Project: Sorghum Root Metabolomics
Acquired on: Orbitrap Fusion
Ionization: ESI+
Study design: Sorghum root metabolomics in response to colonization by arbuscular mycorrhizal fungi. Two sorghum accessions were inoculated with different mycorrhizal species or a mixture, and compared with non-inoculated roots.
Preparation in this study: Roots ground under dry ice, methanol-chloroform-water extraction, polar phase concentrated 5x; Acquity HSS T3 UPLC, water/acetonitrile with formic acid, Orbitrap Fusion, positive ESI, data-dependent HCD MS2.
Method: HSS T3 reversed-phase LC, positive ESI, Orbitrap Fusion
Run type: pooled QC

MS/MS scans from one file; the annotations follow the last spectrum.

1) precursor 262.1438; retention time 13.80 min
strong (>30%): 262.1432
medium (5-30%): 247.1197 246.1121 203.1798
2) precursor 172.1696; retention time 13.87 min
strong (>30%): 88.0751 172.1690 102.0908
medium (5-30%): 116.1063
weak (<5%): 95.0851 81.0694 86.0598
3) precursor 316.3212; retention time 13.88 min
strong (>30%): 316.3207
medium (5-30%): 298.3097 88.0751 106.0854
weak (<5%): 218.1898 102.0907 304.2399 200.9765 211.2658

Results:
1 (262.1438): Ion formula C15H20NO3+; adduct and structure open.
Possible structures for C15H19NO3 [M+H]+ (probability): 6,7-dimethoxy-2-methyl-3-propan-2-yl-1H-quinolin-4-one, COc1cc2[nH]c(C)c(C(C)C)c(=O)c2cc1OC, p=5%; 2-tert-butyl-6,7-dimethoxy-1H-quinolin-4-one, COc1cc2[nH]c(C(C)(C)C)cc(=O)c2cc1OC, p=5%; 6,7-dimethoxy-2-(2-methylpropyl)-1H-quinolin-4-one, COc1cc2[nH]c(CC(C)C)cc(=O)c2cc1OC, p=3%; 6,7-dimethoxy-1-(oxolan-2-yl)-3,4-dihydroisoquinoline, COc1cc2c(cc1OC)C(C1CCCO1)=NCC2, p=3%; 6,7-dimethoxy-1-methyl-4-propan-2-yl-2H-isoquinolin-3-one, COc1cc2c(C)[nH]c(=O)c(C(C)C)c2cc1OC, p=3%; something else, p=81%
Assigned peaks: m/z 262.1432 precursor; m/z 247.1197 C14H17NO3+•; m/z 246.1121 C14H16NO3+ (CH4 lost)
2 (172.1696): Likely formula C10H21NO ([M+H]+, ion C10H22NO+).
Possible structures for C10H21NO [M+H]+ (probability): Decanamide, CCCCCCCCCC(N)=O, p=20%; something else, p=80%
Assigned peaks: m/z 172.1690 precursor; m/z 116.1063 C6H14NO+ (C4H8 lost); m/z 102.0908 C5H12NO+ (C5H10 lost); m/z 95.0851 C7H11+ (C3H11NO lost); m/z 88.0751 C4H10NO+ (C6H12 lost); m/z 81.0694 C6H9+ (C4H13NO lost)
3 (316.3212): Ion formula C19H42NO2+; adduct and structure open. Estimated probability 1.00.
Assigned peaks: m/z 316.3207 precursor; m/z 298.3097 C19H40NO+ (H2O lost)
